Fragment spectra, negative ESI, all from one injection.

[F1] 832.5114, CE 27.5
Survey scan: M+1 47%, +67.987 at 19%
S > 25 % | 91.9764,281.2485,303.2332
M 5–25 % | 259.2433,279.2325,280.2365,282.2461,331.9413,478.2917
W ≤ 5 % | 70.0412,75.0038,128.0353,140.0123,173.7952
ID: Lipid PE 38:5 (C43H76NO8P, [M-H+HCOONa]-); chains and positions are not fixed. Another ion of the same compound would help confirm this. Elutes at 564 s.
Peak formulas, by exact mass: 128.0353 C5H6NO3-; 282.2461 C17H32NO2-

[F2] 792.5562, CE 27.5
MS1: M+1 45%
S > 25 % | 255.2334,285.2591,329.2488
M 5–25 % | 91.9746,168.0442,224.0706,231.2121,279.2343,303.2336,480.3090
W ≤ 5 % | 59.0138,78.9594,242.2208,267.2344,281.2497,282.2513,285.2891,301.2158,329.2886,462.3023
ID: C45H79NO8P-; most likely C45H80NO8P as [M-H]-. No structure assigned. Likely class: Glycerophospholipids. Elutes at 571 s.
Structure candidates for C45H80NO8P [M-H]-, most likely first: PE-NMe2(16:0/22:5(4Z,7Z,10Z,13Z,16Z)), CCCCCC=CCC=CCC=CCC=CCC=CCCC(=O)OC(COC(=O)CCCCCCCCCCCCCCC)COP(=O)(O)OCCN(C)C: 21%; PE-NMe2(22:5(4Z,7Z,10Z,13Z,16Z)/16:0), CCCCCC=CCC=CCC=CCC=CCC=CCCC(=O)OCC(COP(=O)(O)OCCN(C)C)OC(=O)CCCCCCCCCCCCCCC: 15%; PE-NMe2(20:4(5Z,8Z,11Z,14Z)/18:1(11Z)), CCCCCC=CCC=CCC=CCC=CCCCC(=O)OCC(COP(=O)(O)OCCN(C)C)OC(=O)CCCCCCCCCC=CCCCCCC: 6%; PE-NMe2(18:1(9Z)/20:4(8Z,11Z,14Z,17Z)), CCC=CCC=CCC=CCC=CCCCCCCC(=O)OC(COC(=O)CCCCCCCC=CCCCCCCCC)COP(=O)(O)OCCN(C)C: 4%; something else: 54%
Peak formulas, by exact mass: 168.0442 C4H11NO4P-; 231.2121 C17H27-; 255.2334 C16H31O2-; 279.2343 C18H31O2-; 281.2497 C18H33O2-; 285.2591 C21H33-; 303.2336 C20H31O2-; 329.2488 C22H33O2-; 480.3090 C23H47NO7P-

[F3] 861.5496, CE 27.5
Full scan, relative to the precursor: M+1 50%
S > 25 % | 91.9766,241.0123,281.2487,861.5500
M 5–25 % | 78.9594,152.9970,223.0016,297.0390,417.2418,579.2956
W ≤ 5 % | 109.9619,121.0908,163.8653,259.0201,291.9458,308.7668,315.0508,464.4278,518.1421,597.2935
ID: Level 3: PI 18:1_18:1 | C45H83O13P | [M-H]-. Elutes at 571 s.
Peak formulas, by exact mass: 78.9594 O3P-; 152.9970 C3H6O5P-; 223.0016 C6H8O7P-; 241.0123 C6H10O8P-; 281.2487 C18H33O2-; 579.2956 C27H48O11P-; 861.5500 precursor

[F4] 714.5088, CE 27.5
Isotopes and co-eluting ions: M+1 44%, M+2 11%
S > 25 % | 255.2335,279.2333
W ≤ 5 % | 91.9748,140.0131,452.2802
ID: phosphatidylethanolamine; PE 16:0_18:2; C39H74NO8P; [M-H]-. Double-bond positions are not determined. Elutes at 574 s.
Peak formulas, by exact mass: 255.2335 C16H31O2-; 279.2333 C18H31O2-

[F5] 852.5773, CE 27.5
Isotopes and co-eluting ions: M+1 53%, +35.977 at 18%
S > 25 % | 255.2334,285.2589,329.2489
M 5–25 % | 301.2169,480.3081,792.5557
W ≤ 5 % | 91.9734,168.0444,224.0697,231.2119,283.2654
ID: PC 16:0_22:5, C46H82NO8P, [M+HCOO]-; phosphatidylcholine by its class-specific fragments. Chain lengths come from the fragments; sn-positions and double-bond positions are open. Elutes at 577 s.
Peak formulas, by exact mass: 168.0444 C4H11NO4P-; 231.2119 C17H27-; 255.2334 C16H31O2-; 285.2589 C21H33-; 301.2169 C20H29O2-; 329.2489 C22H33O2-; 480.3081 C23H47NO7P-; 792.5557 C45H79NO8P-

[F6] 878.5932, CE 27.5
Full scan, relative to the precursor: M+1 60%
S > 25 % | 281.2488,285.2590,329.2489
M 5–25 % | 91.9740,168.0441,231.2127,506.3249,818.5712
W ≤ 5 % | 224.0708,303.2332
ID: PC 18:1_22:5, C48H84NO8P, [M+HCOO]-; phosphatidylcholine by its class-specific fragments. Double-bond positions are not determined. Elutes at 581 s.
Peak formulas, by exact mass: 168.0441 C4H11NO4P-; 231.2127 C17H27-; 281.2488 C18H33O2-; 285.2590 C21H33-; 329.2489 C22H33O2-; 506.3249 C25H49NO7P-; 818.5712 C47H81NO8P-

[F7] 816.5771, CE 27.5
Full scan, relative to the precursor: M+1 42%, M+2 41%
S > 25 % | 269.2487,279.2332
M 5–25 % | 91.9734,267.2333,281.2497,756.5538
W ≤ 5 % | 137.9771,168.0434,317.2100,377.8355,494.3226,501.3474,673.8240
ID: Level 3: PC 35:2 | C43H82NO8P | [M+HCOO]-. Elutes at 581 s.
Peak formulas, by exact mass: 168.0434 C4H11NO4P-; 267.2333 C17H31O2-; 269.2487 C17H33O2-; 279.2332 C18H31O2-; 281.2497 C18H33O2-; 756.5538 C42H79NO8P-

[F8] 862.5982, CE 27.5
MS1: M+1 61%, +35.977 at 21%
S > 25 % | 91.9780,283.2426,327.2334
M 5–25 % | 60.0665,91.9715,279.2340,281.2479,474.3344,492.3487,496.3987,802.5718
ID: Lipid PC O-40:7 (C48H84NO7P, [M+HCOO]-); chains and positions are not fixed. Elutes at 582 s.
Peak formulas, by exact mass: 279.2340 C18H31O2-; 281.2479 C18H33O2-; 283.2426 C21H31-; 496.3987 C29H54NO5-; 802.5718 C47H81NO7P-

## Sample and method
Mass spectrometer: Thermo Q Exactive Orbitrap
Run type: pooled QC
Run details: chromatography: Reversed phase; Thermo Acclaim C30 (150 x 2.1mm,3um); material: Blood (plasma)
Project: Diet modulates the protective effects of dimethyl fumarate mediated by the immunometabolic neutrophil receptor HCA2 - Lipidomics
